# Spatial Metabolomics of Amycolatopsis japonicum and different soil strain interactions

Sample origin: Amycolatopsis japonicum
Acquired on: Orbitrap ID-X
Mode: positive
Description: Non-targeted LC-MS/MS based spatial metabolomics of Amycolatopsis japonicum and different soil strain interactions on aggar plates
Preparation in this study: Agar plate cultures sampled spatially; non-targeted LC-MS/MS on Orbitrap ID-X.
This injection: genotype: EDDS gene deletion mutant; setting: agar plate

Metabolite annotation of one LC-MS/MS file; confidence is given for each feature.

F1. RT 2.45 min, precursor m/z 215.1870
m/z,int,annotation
57.070,7759,C4H9+
72.081,5933,C4H10N+
86.096,4495,C5H12N+
97.076,798,C5H9N2+
102.091,601,C5H12NO+
114.103,6714,C5H12N3+
115.087,1289,C5H11N2O+
155.154,2460,C9H19N2+ (CH4N2O lost)
156.138,10000,C9H18NO+ (CH5N3 lost)
198.160,1921,C10H20N3O+ (NH3 lost)
215.187,2097,C10H23N4O+ (precursor)
Call: C10H23N4O+; most likely C10H22N4O as [M+H]+. No structure assigned.
Candidates for C10H22N4O [M+H]+, with the chance of each: CC(C)CC(=O)NCCCCNC(=N)N (in silico), p=0.10; N-[4-(diaminomethylideneamino)butyl]pentanamide, CCCCC(=O)NCCCCNC(=N)N (in silico), p=0.03; something else, p=0.87

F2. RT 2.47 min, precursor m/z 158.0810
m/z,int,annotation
53.038,559,C4H5+
67.054,797,C5H7+ (C2H5NO3 lost)
69.057,563,
70.065,2395,C4H8N+ (C3H4O3 lost)
71.049,10000,C4H7O+ (C3H5NO2 lost)
78.997,414,
88.039,807,C3H6NO2+ (C4H6O lost)
94.065,586,C6H8N+ (CH2O2 + H2O lost)
112.075,4153,C6H10NO+ (CH2O2 lost)
Call: C7H12NO3+; most likely C7H11NO3 as [M+H]+. No structure assigned.

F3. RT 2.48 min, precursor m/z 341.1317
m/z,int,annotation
70.065,671,C4H8N+
84.080,464,C5H10N+
124.073,485,C5H11NNaO+
166.086,528,C9H12NO2+
170.079,3672,C6H13NNaO3+
192.100,581,C9H15NNaO2+
194.042,1273,C7H9NNaO4+
212.030,462,
212.053,10000,C7H11NNaO5+
236.088,643,C10H15NNaO4+
341.132,2427,C13H22N2NaO7+ (precursor)
Call: C13H22N2NaO7+; most likely C13H22N2O7 as [M+Na]+. No structure assigned. Likely class: Carboxylic acids and derivatives.

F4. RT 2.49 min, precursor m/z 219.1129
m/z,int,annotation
55.934,335,
84.081,291,C5H10N+
120.080,454,C8H10N+ (C4H5NO2 lost)
145.075,514,C9H9N2+ (C3H6O2 lost)
146.084,3728,C9H10N2+•
146.096,489,C10H12N+ (C2H3NO2 lost)
147.091,3489,C9H11N2+ (C3H4O2 lost)
159.091,605,C10H11N2+ (C2H4O2 lost)
173.108,1206,C11H13N2+ (CH2O2 lost)
203.143,583,
219.113,10000,C12H15N2O2+ (precursor)
Call: Composition C12H15N2O2+; not identified further.

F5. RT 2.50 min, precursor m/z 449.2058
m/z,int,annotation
84.081,6611,C5H10N+
104.053,994,C4H10NS+
122.060,1144,C7H8NO+
126.091,10000,C7H12NO+
129.102,1388,C6H13N2O+
133.032,1084,C5H9O2S+
150.058,1326,C5H12NO2S+
168.066,2330,C8H10NO3+
170.064,682,
189.123,2057,C8H17N2O3+
216.069,2808,C9H14NO3S+
240.135,916,
258.145,1638,C11H20N3O4+
260.053,1115,
282.145,1687,C15H22O5+•
300.156,6709,C15H24O6+•
431.196,917,C18H31N4O6S+ (H2O lost)
449.205,1132,C18H33N4O7S+ (precursor)
Call: C18H33N4O7S+; most likely C18H32N4O7S as [M+H]+. No structure assigned. Likely class: Carboxylic acids and derivatives.
Candidates for C18H32N4O7S [M+H]+, with the chance of each: CSCCC(NC(=O)CCC(N)C(=O)NC(CCCCNC(C)=O)C(=O)O)C(=O)O (in silico), p=0.13; something else, p=0.87

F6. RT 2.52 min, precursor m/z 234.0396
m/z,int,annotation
56.049,970,
61.010,612,
85.028,443,
86.060,720,
91.054,1313,
104.049,903,C7H6N+
117.057,10000,C8H7N+•
118.065,3630,C8H8N+
132.044,2527,C8H6NO+
134.060,697,C8H8NO+ (C3O4 lost)
160.039,1738,C9H6NO2+ (C2H2O3 lost)
162.055,2151,C9H8NO2+ (C2O3 lost)
178.051,418,
190.050,2710,C10H8NO3+ (CO2 lost)
234.040,1321,C11H8NO5+ (precursor)
Call: C11H8NO5+; most likely C11H7NO5 as [M+H]+. No structure assigned.
Candidates for C11H7NO5 [M+H]+, with the chance of each: 5-(1,3-oxazol-2-yl)benzene-1,3-dicarboxylic acid, O=C(O)c1cc(C(=O)O)cc(-c2ncco2)c1, p=0.13; something else, p=0.87

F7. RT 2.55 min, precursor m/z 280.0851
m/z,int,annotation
56.049,10000,C3H6N+
57.033,1116,C3H5O+
61.010,2361,C2H5S+
85.028,7637,C4H5O2+
87.026,556,C4H7S+
102.055,1060,C4H8NO2+
104.053,5630,C4H10NS+
130.050,617,C5H8NO3+
131.034,431,C5H7O4+
133.032,5962,C5H9O2S+
150.058,3447,C5H12NO2S+
Call: C10H18NO6S+; most likely C10H17NO6S as [M+H]+. No structure assigned. Likely class: Carboxylic acids and derivatives.
Candidates for C10H17NO6S [M+H]+, with the chance of each: CSCCC(NC(=O)CCC(O)C(=O)O)C(=O)O (in silico), p=0.20; something else, p=0.80

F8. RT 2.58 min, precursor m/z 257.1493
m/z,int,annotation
70.065,541,C4H8N+
84.080,10000,C5H10N+
126.091,880,C7H12NO+
128.070,1919,C6H10NO2+
152.107,1317,C9H14NO+
Call: C12H21N2O4+; most likely C12H20N2O4 as [M+H]+. No structure assigned. Likely class: Carboxylic acids and derivatives.

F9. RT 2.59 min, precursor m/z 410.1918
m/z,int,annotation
70.065,784,C4H8N+
72.080,617,C4H10N+
88.039,936,C3H6NO2+
88.075,3630,C4H10NO+
88.107,565,
102.054,1205,C4H8NO2+
120.080,10000,C8H10N+
134.081,7720,C5H12NO3+
162.091,3738,C10H12NO+
176.107,674,C11H14NO+
263.124,2654,C10H19N2O6+
277.120,874,
311.922,570,
Call: C19H28N3O7+; most likely C19H27N3O7 as [M+H]+. No structure assigned.

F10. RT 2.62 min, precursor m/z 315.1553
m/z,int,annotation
70.065,802,C4H8N+
82.065,801,C5H8N+
84.081,10000,C5H10N+
100.075,673,C5H10NO+
126.091,1875,C7H12NO+
128.070,7690,C6H10NO2+
209.129,833,C11H17N2O2+
210.113,1923,C11H16NO3+
Call: Composition C14H23N2O6+; not identified further. Likely class: Carboxylic acids and derivatives.

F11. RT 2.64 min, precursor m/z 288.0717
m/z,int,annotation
84.044,10000,C4H6NO+
85.028,2673,C4H5O2+
97.028,2512,C5H5O2+
102.055,944,C4H8NO2+
112.039,469,C5H6NO2+
113.023,3555,C5H5O3+
124.039,801,C6H6NO2+
130.050,4932,C5H8NO3+
134.060,2935,C8H8NO+
140.034,406,C6H6NO3+
148.060,927,C5H10NO4+
150.055,1926,C8H8NO2+
156.065,1520,C7H10NO3+
162.055,517,C9H8NO2+
178.050,890,C9H8NO3+
180.065,764,C9H10NO3+
224.055,991,C10H10NO5+ (CH2O2 + H2O lost)
224.092,413,
Call: Ion formula probably C11H14NO8+. Likely class: Carboxylic acids and derivatives.

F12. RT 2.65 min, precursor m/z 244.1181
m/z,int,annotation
55.018,745,C3H3O+
55.054,778,C4H7+
69.070,3093,C5H9+
70.065,764,C4H8N+
72.081,2025,C4H10N+
73.065,1709,C4H9O+
84.044,2913,C4H6NO+
85.028,2581,C4H5O2+
86.096,2788,C5H12N+
97.028,820,C5H5O2+
97.065,755,C6H9O+
130.050,2710,C5H8NO3+
138.055,759,C7H8NO2+
142.050,10000,C6H8NO3+
156.066,894,C7H10NO3+ (C4H8O2 lost)
169.086,4875,C9H13O3+ (C2H5NO2 lost)
198.112,4573,C10H16NO3+ (CH2O2 lost)
244.116,1061,C11H18NO5+ (precursor)
Call: C11H18NO5+; most likely C11H17NO5 as [M+H]+. No structure assigned. Likely class: Carboxylic acids and derivatives.
Candidates for C11H17NO5 [M+H]+, with the chance of each: CC(C)CC(C(=O)O)N1CC(C(=O)O)CC1=O, p=0.37; CCC(C)C(C(=O)O)N1CC(C(=O)O)CC1=O, p=0.05; something else, p=0.58

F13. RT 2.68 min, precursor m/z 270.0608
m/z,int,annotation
69.033,735,C4H5O+
84.044,10000,C4H6NO+
85.028,1986,C4H5O2+
97.028,4951,C5H5O2+
110.060,551,C6H8NO+
113.023,1060,C5H5O3+
122.060,569,C7H8NO+
128.070,900,
130.050,4746,C5H8NO3+
134.060,3250,C8H8NO+
150.055,1405,C8H8NO2+
156.065,4185,C7H10NO3+
162.055,729,C9H8NO2+
178.049,823,C9H8NO3+ (C2H4O4 lost)
178.086,523,
180.065,806,C9H10NO3+ (C2H2O4 lost)
224.055,1398,C10H10NO5+ (CH2O2 lost)
224.092,498,
Call: Composition C11H12NO7+; not identified further. Likely class: Carboxylic acids and derivatives.

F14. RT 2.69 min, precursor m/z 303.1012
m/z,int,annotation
61.011,3127,C2H5S+
83.013,514,C4H3O2+
84.044,5249,C4H6NO+
86.060,1323,C4H8NO+
94.065,479,C6H8N+
104.053,5015,C4H10NS+
114.055,533,C5H8NO2+
122.060,4382,C7H8NO+
130.050,10000,C5H8NO3+
131.016,1219,C5H7O2S+
133.032,665,C5H9O2S+
142.050,461,C6H8NO3+
167.081,541,C8H11N2O2+
168.066,6250,C8H10NO3+
170.064,793,C8H12NOS+
216.069,1669,C9H14NO3S+ (C3H5NO2 lost)
261.090,567,C10H17N2O4S+ (C2H2O lost)
Call: Composition C12H19N2O5S+; not identified further. Likely class: Carboxylic acids and derivatives.

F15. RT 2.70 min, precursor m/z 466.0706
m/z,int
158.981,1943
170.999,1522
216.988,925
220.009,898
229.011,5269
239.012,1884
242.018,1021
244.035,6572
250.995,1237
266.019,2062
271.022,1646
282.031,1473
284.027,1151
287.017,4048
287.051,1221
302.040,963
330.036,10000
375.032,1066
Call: Unassigned.

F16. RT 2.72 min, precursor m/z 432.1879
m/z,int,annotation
95.061,746,C5H7N2+
105.069,1354,C8H9+
110.071,3264,C5H8N3+
124.087,3657,C6H10N3+
134.096,8213,C9H12N+
136.087,555,C7H10N3+
156.076,6631,C6H10N3O2+
162.091,10000,C10H12NO+
168.077,1593,C7H10N3O2+
190.086,504,C11H12NO2+
197.104,1219,C8H13N4O2+
209.103,847,C9H13N4O2+
215.118,2717,C13H15N2O+
225.098,1088,C9H13N4O3+
243.109,2306,C9H15N4O4+
253.093,700,C10H13N4O4+
259.108,1677,
432.190,762,C20H26N5O6+ (precursor)
Call: C20H26N5O6+; most likely C20H25N5O6 as [M+H]+. No structure assigned. Likely class: Carboxylic acids and derivatives.

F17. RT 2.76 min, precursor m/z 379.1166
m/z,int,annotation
84.044,7148,C4H6NO+
86.060,1327,C4H8NO+
100.039,854,C4H6NO2+
101.023,966,C4H5O3+
102.055,601,C4H8NO2+
104.052,5298,C4H10NS+
122.060,4309,C7H8NO+
130.050,10000,C5H8NO3+
131.016,922,C5H7O2S+
133.032,3792,C5H9O2S+
138.055,6001,C7H8NO2+
150.058,5630,C5H12NO2S+
166.050,2625,C8H8NO3+
168.065,7427,C8H10NO3+
170.064,2023,C8H12NOS+
184.060,1087,C8H10NO4+
212.055,1115,C9H10NO5+
216.069,6333,C9H14NO3S+
Call: C14H23N2O8S+; most likely C14H22N2O8S as [M+H]+. No structure assigned. Likely class: Carboxylic acids and derivatives.
Candidates for C14H22N2O8S [M+H]+, with the chance of each: CSCCC(NC(=O)CCC(NC(=O)CCC(=O)O)C(=O)O)C(=O)O (in silico), p=0.21; something else, p=0.79

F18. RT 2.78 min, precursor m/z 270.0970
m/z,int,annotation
70.065,2202,C4H8N+
85.028,2396,C4H5O2+
87.044,735,C4H7O2+
110.060,690,C6H8NO+
112.075,1364,C6H10NO+
128.071,650,C6H10NO2+
136.076,1626,C8H10NO+
150.091,2330,C9H12NO+
152.070,846,C8H10NO2+
156.066,891,C7H10NO3+
162.091,1774,C10H12NO+
164.070,2622,C9H10NO2+
178.086,10000,C10H12NO2+ (C2H4O4 lost)
182.081,1219,C9H12NO3+ (C3H4O3 lost)
206.081,6343,C11H12NO3+ (CH2O2 + H2O lost)
210.076,1035,C10H12NO4+ (C2H4O2 lost)
224.092,2561,C11H14NO4+ (CH2O2 lost)
252.086,1437,C12H14NO5+ (H2O lost)
Call: C12H16NO6+; most likely C12H15NO6 as [M+H]+. No structure assigned. Likely class: Carboxylic acids and derivatives.

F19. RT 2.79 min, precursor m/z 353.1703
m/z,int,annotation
69.033,424,C4H5O+
84.044,470,C4H6NO+
159.091,1167,C10H11N2+
177.066,426,C9H9N2O2+
201.102,10000,C12H13N2O+
219.113,4446,C12H15N2O2+
223.072,451,
335.160,1494,C17H23N2O5+ (H2O lost)
353.171,8398,C17H25N2O6+ (precursor)
Call: C17H25N2O6+; most likely C17H24N2O6 as [M+H]+. No structure assigned.

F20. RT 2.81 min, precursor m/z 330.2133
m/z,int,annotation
60.044,1077,C2H6NO+
70.065,2979,C4H8N+
72.081,1355,C4H10N+
84.081,2749,C5H10N+
86.096,2483,C5H12N+
95.060,1593,C5H7N2+
112.087,1359,C5H10N3+
114.091,533,C6H12NO+
115.086,2129,C5H11N2O+
126.091,3774,C7H12NO+
132.102,837,C6H14NO2+
157.097,1469,C7H13N2O2+
158.081,917,C7H12NO3+
189.123,1494,C8H17N2O3+
199.119,912,C8H15N4O2+
200.104,644,
217.130,10000,C8H17N4O3+
330.213,1172,C14H28N5O4+ (precursor)
Call: C14H28N5O4+; most likely C14H27N5O4 as [M+H]+. No structure assigned.

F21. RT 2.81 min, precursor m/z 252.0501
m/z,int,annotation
80.049,515,C5H6N+
85.028,659,C4H5O2+
104.049,2288,C7H6N+
106.065,616,C7H8N+
113.023,721,C5H5O3+
132.044,4102,C8H6NO+
134.060,1323,C8H8NO+
142.029,674,
150.055,1120,C8H8NO2+
160.039,10000,C9H6NO2+ (C2H4O4 lost)
162.055,652,C9H8NO2+ (C2H2O4 lost)
164.034,1007,C8H6NO3+ (C3H4O3 lost)
178.050,3760,C9H8NO3+ (C2H2O3 lost)
188.034,1906,C10H6NO3+ (CH2O2 + H2O lost)
192.088,2208,
206.045,7627,C10H8NO4+ (CH2O2 lost)
224.055,2078,C10H10NO5+ (CO lost)
252.051,1477,C11H10NO6+ (precursor)
Call: C11H10NO6+; most likely C11H9NO6 as [M+H]+. No structure assigned.

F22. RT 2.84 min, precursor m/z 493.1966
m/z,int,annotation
84.044,4272,C4H6NO+
104.053,2014,C4H10NS+
104.070,2393,C4H10NO2+
130.050,3259,C5H8NO3+
133.032,3518,C5H9O2S+
142.086,2788,C7H12NO2+
150.058,10000,C5H12NO2S+
168.066,1919,C8H10NO3+
170.081,7607,C8H12NO3+
216.069,3281,C9H14NO3S+
223.071,2190,C10H11N2O4+
241.082,3572,C10H13N2O5+
279.101,2766,
296.125,6777,
344.144,1901,C14H22N3O7+
390.133,2886,
475.186,3059,C19H31N4O8S+ (H2O lost)
493.198,1882,C19H33N4O9S+ (precursor)
Call: C19H33N4O9S+; most likely C19H32N4O9S as [M+H]+. No structure assigned. Likely class: Carboxylic acids and derivatives.

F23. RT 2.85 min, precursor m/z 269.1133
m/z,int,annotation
72.080,435,C4H10N+
81.033,10000,C5H5O+
84.044,1030,C4H6NO+
130.050,1700,C5H8NO3+
168.113,573,
Call: C12H17N2O5+; most likely C12H16N2O5 as [M+H]+. No structure assigned. Likely class: Carboxylic acids and derivatives.
Candidates for C12H16N2O5 [M+H]+, with the chance of each: CC(=O)NC(CCC(=O)NCc1ccco1)C(=O)O (in silico), p=0.20; something else, p=0.80

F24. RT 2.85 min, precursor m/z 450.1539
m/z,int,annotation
84.044,1978,C4H6NO+
84.081,619,C5H10N+
86.060,992,C4H8NO+
101.042,542,C5H9S+
102.054,771,C4H8NO2+
104.052,1387,C4H10NS+
122.060,1927,C7H8NO+
131.016,676,C5H7O2S+
132.831,604,
133.031,1681,C5H9O2S+
150.058,2737,C5H12NO2S+
168.065,3540,C8H10NO3+
170.064,1368,
216.069,10000,C9H14NO3S+
279.101,1697,C10H19N2O5S+
285.091,759,C12H17N2O4S+
303.102,1582,C15H17N3O2S+•
Call: C17H28N3O9S+; most likely C17H27N3O9S as [M+H]+. No structure assigned. Likely class: Carboxylic acids and derivatives.
Candidates for C17H27N3O9S [M+H]+, with the chance of each: CSCCC(NC(=O)CCC(NC(=O)CCC(NC(C)=O)C(=O)O)C(=O)O)C(=O)O (in silico), p=0.15; something else, p=0.85

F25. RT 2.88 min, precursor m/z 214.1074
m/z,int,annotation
56.049,697,C3H6N+
67.054,6973,C5H7+
84.044,10000,C4H6NO+
85.064,4302,C5H9O+
95.049,1130,C6H7O+
96.080,1544,C6H10N+
98.096,726,C6H12N+
100.957,1357,
112.075,1027,C6H10NO+
118.967,1163,
118.979,718,
124.075,8242,C7H10NO+ (C3H6O3 lost)
130.050,5601,C5H8NO3+ (C5H8O lost)
140.107,3206,C8H14NO+ (C2H2O3 lost)
141.995,803,
168.102,7510,C9H14NO2+ (CH2O2 lost)
173.039,869,
191.049,5996,
Call: C10H16NO4+; most likely C10H15NO4 as [M+H]+. No structure assigned. Likely class: Carboxylic acids and derivatives.

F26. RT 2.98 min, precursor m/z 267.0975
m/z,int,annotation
57.033,1131,C3H5O+
81.045,708,C4H5N2+
85.028,6270,C4H5O2+
108.068,862,
121.076,731,C7H9N2+
122.071,1296,
123.079,4004,
124.087,3240,
135.091,1838,C8H11N2+
136.095,3120,
137.071,6089,C7H9N2O+
137.098,909,
147.092,2124,C9H11N2+
151.097,1274,
175.087,10000,C10H11N2O+ (C2H4O4 lost)
203.082,5210,C11H11N2O2+ (CH2O2 + H2O lost)
221.092,5439,C11H13N2O3+ (CH2O2 lost)
267.098,1005,C12H15N2O5+ (precursor)
Call: Composition C12H15N2O5+; not identified further. Likely class: Carboxylic acids and derivatives.
Candidates for C12H14N2O5 [M+H]+, with the chance of each: Acromelic acid C, O=C(O)CC1C(C(=O)O)NCC1c1ccc(=O)[nH]c1, p=0.43; something else, p=0.57

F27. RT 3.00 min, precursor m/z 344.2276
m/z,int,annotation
70.065,475,
72.081,1085,
89.059,10000,C4H9O2+ (piece *CCOCCO)
116.071,948,
133.086,4468,C6H13O3+ (piece *CCOCCOCCO)
177.112,514,C8H17O4+ (piece *CCOCCOCCOCCO)
Call: C14H30O8, seen as [M+NH4]+; assigned to heptaethylene glycol, OCCOCCOCCOCCOCCOCCOCCO. Likely class: Organooxygen compounds.
Candidates for C14H30O8 [M+NH4]+, with the chance of each: heptaethylene glycol, OCCOCCOCCOCCOCCOCCOCCO, p=0.93; something else, p=0.07

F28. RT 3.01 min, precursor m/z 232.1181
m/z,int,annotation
57.070,10000,C4H9+
84.044,9697,C4H6NO+
93.122,600,
97.854,671,
102.055,2305,C4H8NO2+
130.050,5332,C5H8NO3+
148.060,1932,C5H10NO4+ (C5H8O lost)
174.127,751,
Call: C10H18NO5+; most likely C10H17NO5 as [M+H]+. No structure assigned. Likely class: Carboxylic acids and derivatives.
Candidates for C10H17NO5 [M+H]+, with the chance of each: CC(C)CC(=O)NC(CCC(=O)O)C(=O)O, p=0.32; Glu-C5:0, CCCCC(=O)NC(CCC(=O)O)C(=O)O (in silico), p=0.03; something else, p=0.65

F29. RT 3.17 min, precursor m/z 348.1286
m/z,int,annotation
69.070,679,C5H9+
86.096,10000,C5H12N+
97.028,1165,C5H5O2+
115.039,1068,C5H7O3+
125.023,1776,C6H5O3+
132.102,2261,C6H14NO2+
136.062,894,
Call: Ion formula probably C14H22NO9+.
